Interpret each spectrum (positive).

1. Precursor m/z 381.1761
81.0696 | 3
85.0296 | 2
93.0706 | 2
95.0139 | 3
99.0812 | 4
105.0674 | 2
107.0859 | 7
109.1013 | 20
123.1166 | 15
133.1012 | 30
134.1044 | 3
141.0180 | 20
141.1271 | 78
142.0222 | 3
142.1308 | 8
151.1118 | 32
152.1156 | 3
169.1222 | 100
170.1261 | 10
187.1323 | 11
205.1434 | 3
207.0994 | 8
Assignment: C16H29O10+; most likely C16H28O10 as [M+H]+. No structure assigned. (p = 0.97). Eluted at 193 s.
Annotated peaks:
- 187.1323 C10H19O3+
- 169.1222 C10H17O2+
- 151.1118 C10H15O+
- 141.1271 C9H17O+
- 141.0180 C6H5O4+
- 133.1012 C10H13+
- 123.1166 C9H15+
- 109.1013 C8H13+
- 107.0859 C8H11+
- 99.0812 C6H11O+

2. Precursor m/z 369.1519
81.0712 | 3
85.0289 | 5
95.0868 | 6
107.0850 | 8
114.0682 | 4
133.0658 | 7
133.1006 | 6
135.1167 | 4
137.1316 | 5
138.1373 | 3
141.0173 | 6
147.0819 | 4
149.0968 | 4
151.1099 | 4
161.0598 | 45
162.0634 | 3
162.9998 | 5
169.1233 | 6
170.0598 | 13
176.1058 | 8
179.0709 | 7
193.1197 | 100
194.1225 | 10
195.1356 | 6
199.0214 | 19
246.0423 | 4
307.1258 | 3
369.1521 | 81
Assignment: C16H26NaO8+; most likely C16H26O8 as [M+Na]+. No structure assigned. (p = 0.96). Eluted at 203 s.
Annotated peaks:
- 369.1521 C16H26NaO8+ precursor
- 199.0214 C6H8NaO6+
- 195.1356 C10H20NaO2+
- 193.1197 C10H18NaO2+
- 179.0709 C10H11O3+
- 169.1233 C10H17O2+
- 162.9998 C6H4NaO4+
- 161.0598 C10H9O2+
- 137.1316 C10H17+
- 133.1006 C10H13+
- 133.0658 C9H9O+
- 107.0850 C8H11+
- 85.0289 C4H5O2+

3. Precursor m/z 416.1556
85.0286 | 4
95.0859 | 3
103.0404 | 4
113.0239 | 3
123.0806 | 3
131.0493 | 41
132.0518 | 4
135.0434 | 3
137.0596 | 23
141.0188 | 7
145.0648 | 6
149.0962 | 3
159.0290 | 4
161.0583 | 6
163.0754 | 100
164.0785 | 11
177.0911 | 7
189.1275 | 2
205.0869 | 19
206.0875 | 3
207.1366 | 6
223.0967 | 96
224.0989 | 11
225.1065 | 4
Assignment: C18H26NO10+; most likely C18H22O10 as [M+NH4]+. No structure assigned. (p = 0.98). Eluted at 159 s.
Chance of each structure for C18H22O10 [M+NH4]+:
- COc1cc(CC2CCC(=O)O2)ccc1OC1OC(C(=O)O)C(O)C(O)C1O, p=25%
- COc1ccc(CC2CCC(=O)O2)cc1OC1OC(C(=O)O)C(O)C(O)C1O, p=7%
- other, p=68%
Annotated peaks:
- 223.0967 C12H15O4+
- 205.0869 C12H13O3+
- 177.0911 C11H13O2+
- 163.0754 C10H11O2+
- 159.0290 C6H7O5+
- 145.0648 C10H9O+
- 141.0188 C6H5O4+
- 137.0596 C8H9O2+
- 131.0493 C9H7O+

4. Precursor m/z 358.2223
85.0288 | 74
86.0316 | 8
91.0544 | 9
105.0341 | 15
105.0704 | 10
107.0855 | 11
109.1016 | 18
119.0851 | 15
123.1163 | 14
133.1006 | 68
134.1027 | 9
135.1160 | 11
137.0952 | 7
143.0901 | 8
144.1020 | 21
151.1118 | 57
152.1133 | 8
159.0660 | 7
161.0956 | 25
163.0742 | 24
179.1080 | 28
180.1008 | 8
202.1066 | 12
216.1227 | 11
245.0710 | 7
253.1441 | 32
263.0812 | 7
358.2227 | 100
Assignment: acylcarnitine; CAR 11:2;O2; C18H31NO6; [M+H]+. Eluted at 210 s.
Annotated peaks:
- 358.2227 C18H32NO6+ precursor
- 253.1441 C14H21O4+
- 216.1227 C10H18NO4+
- 202.1066 C9H16NO4+
- 161.0956 C11H13O+
- 159.0660 C7H11O4+
- 151.1118 C10H15O+
- 144.1020 C7H14NO2+
- 137.0952 C9H13O+
- 135.1160 C10H15+
- 133.1006 C10H13+
- 123.1163 C9H15+
- 119.0851 C9H11+
- 109.1016 C8H13+
- 107.0855 C8H11+
- 105.0704 C8H9+
- 105.0341 C7H5O+
- 91.0544 C7H7+
- 85.0288 C4H5O2+

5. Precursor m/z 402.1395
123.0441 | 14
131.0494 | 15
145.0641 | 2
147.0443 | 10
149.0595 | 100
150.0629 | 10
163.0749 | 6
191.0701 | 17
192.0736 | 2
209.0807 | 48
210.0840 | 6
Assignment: C17H24NO10+; most likely C17H20O10 as [M+NH4]+. No structure assigned. (p = 0.99). Eluted at 144 s.
Chance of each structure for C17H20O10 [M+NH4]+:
- O=C1CCC(Cc2ccc(O)c(OC3OC(C(=O)O)C(O)C(O)C3O)c2)O1, p=18%
- O=C1CCC(Cc2ccc(OC3OC(C(=O)O)C(O)C(O)C3O)c(O)c2)O1, p=10%
- other, p=72%
Annotated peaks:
- 209.0807 C11H13O4+
- 191.0701 C11H11O3+
- 163.0749 C10H11O2+
- 149.0595 C9H9O2+
- 147.0443 C9H7O2+
- 131.0494 C9H7O+
- 123.0441 C7H7O2+

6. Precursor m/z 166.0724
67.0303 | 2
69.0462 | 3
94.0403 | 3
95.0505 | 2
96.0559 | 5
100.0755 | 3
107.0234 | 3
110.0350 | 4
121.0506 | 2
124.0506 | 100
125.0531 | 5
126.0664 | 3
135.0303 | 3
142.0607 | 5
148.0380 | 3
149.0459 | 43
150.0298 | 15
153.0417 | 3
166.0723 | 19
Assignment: C6H8N5O+; most likely C6H7N5O as [M+H]+. No structure assigned. (p = 0.99). Eluted at 23 s.
Chance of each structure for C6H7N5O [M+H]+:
- 7-MeG, Cn1cnc2nc(N)nc(O)c21, p=16%
- 1-Methylguanine, Cn1c(N)nc2nc[nH]c2c1=O, p=6%
- 9-Methylguanine, Cn1cnc2c(O)nc(N)nc21, p=4%
- other, p=74%
Annotated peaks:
- 166.0723 C6H8N5O+ precursor
- 149.0459 C6H5N4O+
- 124.0506 C5H6N3O+
- 96.0559 C4H6N3+

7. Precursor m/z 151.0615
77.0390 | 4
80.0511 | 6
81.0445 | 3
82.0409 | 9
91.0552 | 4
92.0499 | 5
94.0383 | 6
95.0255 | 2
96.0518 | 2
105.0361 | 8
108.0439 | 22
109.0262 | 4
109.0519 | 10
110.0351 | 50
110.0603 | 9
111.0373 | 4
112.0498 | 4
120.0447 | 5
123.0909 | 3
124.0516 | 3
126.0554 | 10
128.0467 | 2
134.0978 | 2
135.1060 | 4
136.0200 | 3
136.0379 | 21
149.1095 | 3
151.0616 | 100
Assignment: The ion is C6H7N4O+. (p = 0.99). Eluted at 29 s.
Annotated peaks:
- 136.0379 C5H4N4O+•
- 124.0516 C5H6N3O+
- 112.0498 C4H6N3O+
- 110.0351 C4H4N3O+
- 82.0409 C3H4N3+
- 81.0445 C4H5N2+

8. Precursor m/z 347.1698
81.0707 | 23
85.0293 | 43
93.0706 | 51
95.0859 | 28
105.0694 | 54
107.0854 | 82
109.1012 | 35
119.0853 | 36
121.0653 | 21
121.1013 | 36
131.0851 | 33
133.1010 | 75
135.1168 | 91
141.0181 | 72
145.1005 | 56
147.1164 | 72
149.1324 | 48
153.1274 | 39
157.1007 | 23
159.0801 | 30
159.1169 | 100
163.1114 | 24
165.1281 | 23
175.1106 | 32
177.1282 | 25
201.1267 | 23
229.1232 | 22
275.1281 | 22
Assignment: The ion is C16H27O8+. (p = 0.93). Eluted at 199 s.
Annotated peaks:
- 275.1281 C16H19O4+
- 229.1232 C15H17O2+
- 201.1267 C14H17O+
- 177.1282 C12H17O+
- 165.1281 C11H17O+
- 163.1114 C11H15O+
- 159.1169 C12H15+
- 159.0801 C11H11O+
- 157.1007 C12H13+
- 153.1274 C10H17O+
- 149.1324 C11H17+
- 147.1164 C11H15+
- 145.1005 C11H13+
- 141.0181 C6H5O4+
- 135.1168 C10H15+
- 133.1010 C10H13+
- 131.0851 C10H11+
- 121.1013 C9H13+
- 121.0653 C8H9O+
- 119.0853 C9H11+
- 109.1012 C8H13+
- 107.0854 C8H11+
- 105.0694 C8H9+
- 95.0859 C7H11+
- 93.0706 C7H9+
- 85.0293 C4H5O2+
- 81.0707 C6H9+

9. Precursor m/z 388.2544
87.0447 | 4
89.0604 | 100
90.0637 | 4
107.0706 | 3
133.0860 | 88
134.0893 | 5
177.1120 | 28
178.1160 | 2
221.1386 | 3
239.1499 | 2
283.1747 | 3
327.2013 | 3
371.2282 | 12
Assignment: [M+NH4]+ of C16H34O9: Octaethylene glycol, OCCOCCOCCOCCOCCOCCOCCOCCO. Class: Organooxygen compounds. (p = 0.90). Eluted at 168 s.
Chance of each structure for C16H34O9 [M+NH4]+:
- Octaethylene glycol, OCCOCCOCCOCCOCCOCCOCCOCCO, p=90%
- other, p=10%
Annotated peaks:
- 371.2282 C16H35O9+
- 177.1120 C8H17O4+ (*CCOCCOCCOCCO)
- 133.0860 C6H13O3+ (*CCOCCOCCO)
- 89.0604 C4H9O2+ (*CCOCCO)
- 87.0447 C4H7O2+

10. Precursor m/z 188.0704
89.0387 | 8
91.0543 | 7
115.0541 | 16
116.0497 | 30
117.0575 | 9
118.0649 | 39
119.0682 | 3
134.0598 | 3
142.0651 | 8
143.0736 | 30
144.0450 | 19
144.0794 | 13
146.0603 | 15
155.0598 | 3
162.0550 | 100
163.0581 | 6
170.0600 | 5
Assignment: The ion is C11H10NO2+. (p = 1.00). Eluted at 61 s.
Annotated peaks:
- 170.0600 C11H8NO+
- 162.0550 C9H8NO2+
- 146.0603 C9H8NO+
- 144.0450 C9H6NO+
- 143.0736 C10H9N+•
- 142.0651 C10H8N+
- 118.0649 C8H8N+
- 116.0497 C8H6N+
- 115.0541 C9H7+
- 91.0543 C7H7+
- 89.0387 C7H5+

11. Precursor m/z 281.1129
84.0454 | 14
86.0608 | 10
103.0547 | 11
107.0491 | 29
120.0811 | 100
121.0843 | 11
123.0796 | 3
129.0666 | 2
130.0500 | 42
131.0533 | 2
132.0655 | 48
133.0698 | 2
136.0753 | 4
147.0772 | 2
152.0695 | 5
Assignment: C13H17N2O5+; most likely C13H16N2O5 as [M+H]+. No structure assigned. (p = 1.00). Eluted at 42 s.
Chance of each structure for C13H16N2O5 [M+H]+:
- 3-hydroxyphenylacetoylglutamine, NC(=O)CCC(NC(=O)Cc1cccc(O)c1)C(=O)O, p=7%
- NC(=O)CCC(NC(=O)Cc1ccc(O)cc1)C(=O)O (in silico), p=4%
- other, p=89%
Annotated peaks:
- 132.0655 C5H10NO3+
- 130.0500 C5H8NO3+
- 120.0811 C8H10N+
- 107.0491 C7H7O+
- 103.0547 C8H7+
- 86.0608 C4H8NO+
- 84.0454 C4H6NO+

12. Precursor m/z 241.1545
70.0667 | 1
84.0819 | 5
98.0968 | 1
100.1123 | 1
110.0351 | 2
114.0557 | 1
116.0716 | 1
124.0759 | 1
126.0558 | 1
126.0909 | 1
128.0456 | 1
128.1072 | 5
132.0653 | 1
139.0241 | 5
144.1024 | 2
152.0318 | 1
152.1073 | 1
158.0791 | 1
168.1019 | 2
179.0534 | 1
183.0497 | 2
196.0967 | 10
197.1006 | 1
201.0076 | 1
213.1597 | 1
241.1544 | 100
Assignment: The ion is C12H21N2O3+. (p = 0.95). Eluted at 26 s.
Annotated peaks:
- 241.1544 C12H21N2O3+ precursor
- 213.1597 C11H21N2O2+
- 196.0967 C10H14NO3+
- 168.1019 C9H14NO2+
- 152.1073 C9H14NO+
- 144.1024 C7H14NO2+
- 132.0653 C5H10NO3+
- 128.1072 C7H14NO+
- 126.0909 C7H12NO+
- 126.0558 C6H8NO2+
- 124.0759 C7H10NO+
- 116.0716 C5H10NO2+
- 114.0557 C5H8NO2+
- 100.1123 C6H14N+
- 98.0968 C6H12N+

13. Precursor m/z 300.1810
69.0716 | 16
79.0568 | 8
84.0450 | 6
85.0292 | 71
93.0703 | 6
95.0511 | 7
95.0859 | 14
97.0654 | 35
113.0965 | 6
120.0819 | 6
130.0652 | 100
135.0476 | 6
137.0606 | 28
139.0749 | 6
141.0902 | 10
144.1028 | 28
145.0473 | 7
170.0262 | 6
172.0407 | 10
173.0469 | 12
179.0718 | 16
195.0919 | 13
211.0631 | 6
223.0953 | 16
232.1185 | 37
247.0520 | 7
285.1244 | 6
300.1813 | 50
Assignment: CAR 8:2;O, C15H25NO5, [M+H]+; acylcarnitine by its class-specific fragments. Eluted at 150 s.
Annotated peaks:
- 300.1813 C15H26NO5+ precursor
- 232.1185 C10H18NO5+
- 144.1028 C7H14NO2+
- 141.0902 C8H13O2+
- 139.0749 C8H11O2+
- 137.0606 C8H9O2+
- 130.0652 C9H8N+
- 120.0819 C8H10N+
- 113.0965 C7H13O+
- 97.0654 C6H9O+
- 95.0859 C7H11+
- 93.0703 C7H9+
- 85.0292 C4H5O2+
- 84.0450 C4H6NO+

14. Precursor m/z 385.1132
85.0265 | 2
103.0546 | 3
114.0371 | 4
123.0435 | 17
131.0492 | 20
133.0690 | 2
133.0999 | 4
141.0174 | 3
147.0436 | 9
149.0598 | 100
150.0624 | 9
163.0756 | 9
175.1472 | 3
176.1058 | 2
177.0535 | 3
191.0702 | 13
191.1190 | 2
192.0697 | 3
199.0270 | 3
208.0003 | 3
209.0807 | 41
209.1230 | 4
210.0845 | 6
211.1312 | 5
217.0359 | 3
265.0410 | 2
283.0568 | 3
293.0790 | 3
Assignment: The ion is C17H21O10+. (p = 0.99). Eluted at 141 s.
Annotated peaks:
- 209.0807 C11H13O4+
- 191.0702 C11H11O3+
- 163.0756 C10H11O2+
- 149.0598 C9H9O2+
- 147.0436 C9H7O2+
- 131.0492 C9H7O+
- 123.0435 C7H7O2+

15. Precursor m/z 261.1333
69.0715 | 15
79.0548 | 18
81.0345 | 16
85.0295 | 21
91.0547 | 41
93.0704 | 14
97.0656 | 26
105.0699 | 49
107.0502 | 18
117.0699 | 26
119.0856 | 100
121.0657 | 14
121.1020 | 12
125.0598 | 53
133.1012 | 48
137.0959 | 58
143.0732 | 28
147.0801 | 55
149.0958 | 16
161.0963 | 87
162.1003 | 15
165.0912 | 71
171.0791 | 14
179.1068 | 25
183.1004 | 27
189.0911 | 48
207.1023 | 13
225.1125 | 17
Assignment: C12H21O6+; most likely C12H20O6 as [M+H]+. No structure assigned. (p = 0.96). Eluted at 175 s.
Annotated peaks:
- 225.1125 C12H17O4+
- 207.1023 C12H15O3+
- 189.0911 C12H13O2+
- 179.1068 C11H15O2+
- 165.0912 C10H13O2+
- 161.0963 C11H13O+
- 149.0958 C10H13O+
- 147.0801 C10H11O+
- 137.0959 C9H13O+
- 133.1012 C10H13+
- 125.0598 C7H9O2+
- 121.1020 C9H13+
- 121.0657 C8H9O+
- 119.0856 C9H11+
- 117.0699 C9H9+
- 107.0502 C7H7O+
- 105.0699 C8H9+
- 97.0656 C6H9O+
- 93.0704 C7H9+
- 91.0547 C7H7+
- 81.0345 C5H5O+
- 79.0548 C6H7+

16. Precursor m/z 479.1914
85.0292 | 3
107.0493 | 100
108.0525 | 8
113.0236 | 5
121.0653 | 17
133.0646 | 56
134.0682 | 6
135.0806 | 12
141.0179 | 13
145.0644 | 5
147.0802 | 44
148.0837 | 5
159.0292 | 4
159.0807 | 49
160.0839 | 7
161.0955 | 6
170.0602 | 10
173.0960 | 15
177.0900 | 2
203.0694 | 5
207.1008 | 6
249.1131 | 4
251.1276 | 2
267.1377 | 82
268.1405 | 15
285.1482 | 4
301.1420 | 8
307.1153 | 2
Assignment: C24H31O10+; most likely C24H30O10 as [M+H]+. No structure assigned. Class: Lignan glycosides. (p = 0.96). Eluted at 204 s.
Chance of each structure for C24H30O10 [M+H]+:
- Enterodiol glucuronide, O=C(O)C1OC(Oc2cccc(CC(CO)C(CO)Cc3cccc(O)c3)c2)C(O)C(O)C1O, p=11%
- other, p=89%
Annotated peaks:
- 267.1377 C18H19O2+
- 207.1008 C12H15O3+
- 173.0960 C12H13O+
- 161.0955 C11H13O+
- 159.0807 C11H11O+
- 159.0292 C6H7O5+
- 147.0802 C10H11O+
- 145.0644 C10H9O+
- 141.0179 C6H5O4+
- 135.0806 C9H11O+
- 133.0646 C9H9O+
- 121.0653 C8H9O+
- 113.0236 C5H5O3+
- 107.0493 C7H7O+

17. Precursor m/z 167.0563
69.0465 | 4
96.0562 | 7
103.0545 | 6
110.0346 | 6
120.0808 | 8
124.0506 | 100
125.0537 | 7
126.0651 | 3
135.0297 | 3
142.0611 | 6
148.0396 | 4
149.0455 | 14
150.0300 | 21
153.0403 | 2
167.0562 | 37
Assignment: C6H7N4O2+; most likely C6H6N4O2 as [M+H]+. No structure assigned. (p = 0.97). Eluted at 25 s.
Chance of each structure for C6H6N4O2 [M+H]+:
- 7-methylxanthine, Cn1cnc2nc(O)nc(O)c21, p=12%
- Cn1c(O)nc(O)c2ncnc1-2 (in silico), p=5%
- other, p=83%
Annotated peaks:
- 167.0562 C6H7N4O2+ precursor
- 150.0300 C6H4N3O2+
- 149.0455 C6H5N4O+
- 124.0506 C5H6N3O+
- 110.0346 C4H4N3O+
- 96.0562 C4H6N3+

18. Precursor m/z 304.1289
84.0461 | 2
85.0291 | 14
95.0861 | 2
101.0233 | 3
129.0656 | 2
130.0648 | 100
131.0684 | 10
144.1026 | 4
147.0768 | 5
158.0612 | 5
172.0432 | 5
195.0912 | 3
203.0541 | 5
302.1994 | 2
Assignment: C15H18N3O4+; most likely C15H17N3O4 as [M+H]+. No structure assigned. Class: Carboxylic acids and derivatives. (p = 0.95). Eluted at 146 s.
Chance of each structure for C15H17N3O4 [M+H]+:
- indol-3-ylacetylglutamine, NC(=O)CCC(NC(=O)Cc1c[nH]c2ccccc12)C(=O)O, p=20%
- NC(=O)C(CCC(=O)O)NC(=O)Cc1c[nH]c2ccccc12 (in silico), p=3%
- other, p=77%
Annotated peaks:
- 147.0768 C5H11N2O3+
- 130.0648 C9H8N+
- 85.0291 C4H5O2+

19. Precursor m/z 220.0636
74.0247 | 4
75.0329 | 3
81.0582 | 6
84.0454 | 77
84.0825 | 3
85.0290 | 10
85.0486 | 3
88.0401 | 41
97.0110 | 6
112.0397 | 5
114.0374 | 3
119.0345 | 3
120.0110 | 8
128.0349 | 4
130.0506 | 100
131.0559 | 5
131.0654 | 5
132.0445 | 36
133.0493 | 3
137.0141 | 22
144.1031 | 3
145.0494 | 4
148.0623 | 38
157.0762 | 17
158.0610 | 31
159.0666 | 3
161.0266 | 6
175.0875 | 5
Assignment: C8H14NO4S+; most likely C8H13NO4S as [M+H]+. No structure assigned. Class: Carboxylic acids and derivatives. (p = 0.95). Eluted at 23 s.
Annotated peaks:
- 161.0266 C6H9O3S+
- 132.0445 C8H6NO+
- 130.0506 C5H8NO3+
- 128.0349 C5H6NO3+
- 120.0110 C3H6NO2S+
- 112.0397 C5H6NO2+
- 97.0110 C5H5S+
- 88.0401 C3H6NO2+
- 85.0290 C4H5O2+
- 84.0454 C4H6NO+
- 74.0247 C2H4NO2+

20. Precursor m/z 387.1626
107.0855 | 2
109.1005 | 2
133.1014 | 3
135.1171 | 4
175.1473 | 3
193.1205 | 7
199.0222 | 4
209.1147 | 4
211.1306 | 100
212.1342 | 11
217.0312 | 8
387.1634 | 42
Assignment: C16H28NaO9+; most likely C16H28O9 as [M+Na]+. No structure assigned. (p = 0.96). Eluted at 197 s.
Annotated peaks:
- 387.1634 C16H28NaO9+ precursor
- 217.0312 C6H10NaO7+
- 211.1306 C10H20NaO3+
- 209.1147 C10H18NaO3+
- 193.1205 C10H18NaO2+
- 135.1171 C10H15+

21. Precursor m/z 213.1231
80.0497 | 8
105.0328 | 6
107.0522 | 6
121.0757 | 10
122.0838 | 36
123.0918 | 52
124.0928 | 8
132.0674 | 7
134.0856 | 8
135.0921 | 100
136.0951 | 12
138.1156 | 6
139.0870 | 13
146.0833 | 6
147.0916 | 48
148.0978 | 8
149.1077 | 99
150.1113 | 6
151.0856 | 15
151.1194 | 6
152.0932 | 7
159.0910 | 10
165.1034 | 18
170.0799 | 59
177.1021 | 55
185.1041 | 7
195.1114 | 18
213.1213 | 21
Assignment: C10H17N2O3+; most likely C10H16N2O3 as [M+H]+. No structure assigned. Class: Diazines. (p = 0.97). Eluted at 41 s.
Chance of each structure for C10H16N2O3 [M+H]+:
- 4-(5,6-dimethylpyrazin-2-yl)butane-1,2,3-triol, Cc1ncc(CC(O)C(O)CO)nc1C, p=13%
- Cc1cnc(C)c(CC(O)C(O)CO)n1 (in silico), p=6%
- Cc1cnc(CC(O)C(O)CO)c(C)n1 (in silico), p=3%
- other, p=78%
Annotated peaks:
- 213.1213 C10H17N2O3+ precursor
- 177.1021 C10H13N2O+
- 159.0910 C10H11N2+
- 149.1077 C9H13N2+
- 147.0916 C9H11N2+
- 139.0870 C7H11N2O+
- 135.0921 C8H11N2+
- 123.0918 C7H11N2+
- 122.0838 C7H10N2+•
- 121.0757 C7H9N2+
- 105.0328 C7H5O+
- 80.0497 C5H6N+

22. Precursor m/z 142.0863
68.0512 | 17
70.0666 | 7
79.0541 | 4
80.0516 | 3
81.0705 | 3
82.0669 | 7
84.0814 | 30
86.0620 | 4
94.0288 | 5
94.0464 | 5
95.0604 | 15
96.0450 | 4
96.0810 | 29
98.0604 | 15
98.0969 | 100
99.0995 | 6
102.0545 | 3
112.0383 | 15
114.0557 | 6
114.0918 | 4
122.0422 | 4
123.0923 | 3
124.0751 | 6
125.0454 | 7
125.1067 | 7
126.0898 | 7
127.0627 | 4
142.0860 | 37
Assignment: The ion is C7H12NO2+. Possibly formed in the source. (p = 1.00). Eluted at 23 s.
Annotated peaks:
- 142.0860 C7H12NO2+ precursor
- 124.0751 C7H10NO+
- 114.0918 C6H12NO+
- 114.0557 C5H8NO2+
- 98.0969 C6H12N+
- 98.0604 C5H8NO+
- 96.0810 C6H10N+
- 94.0288 C5H4NO+
- 84.0814 C5H10N+
- 79.0541 C6H7+

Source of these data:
Organism: Homo sapiens
Instrument: impact
Preparation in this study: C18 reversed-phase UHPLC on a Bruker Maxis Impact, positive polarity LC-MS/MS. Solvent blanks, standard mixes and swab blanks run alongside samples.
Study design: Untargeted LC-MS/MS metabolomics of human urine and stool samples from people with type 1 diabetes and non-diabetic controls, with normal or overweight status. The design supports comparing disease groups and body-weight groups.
Material: Urine
Method: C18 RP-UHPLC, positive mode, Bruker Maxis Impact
Clinical group: non-type 1 diabetes
Data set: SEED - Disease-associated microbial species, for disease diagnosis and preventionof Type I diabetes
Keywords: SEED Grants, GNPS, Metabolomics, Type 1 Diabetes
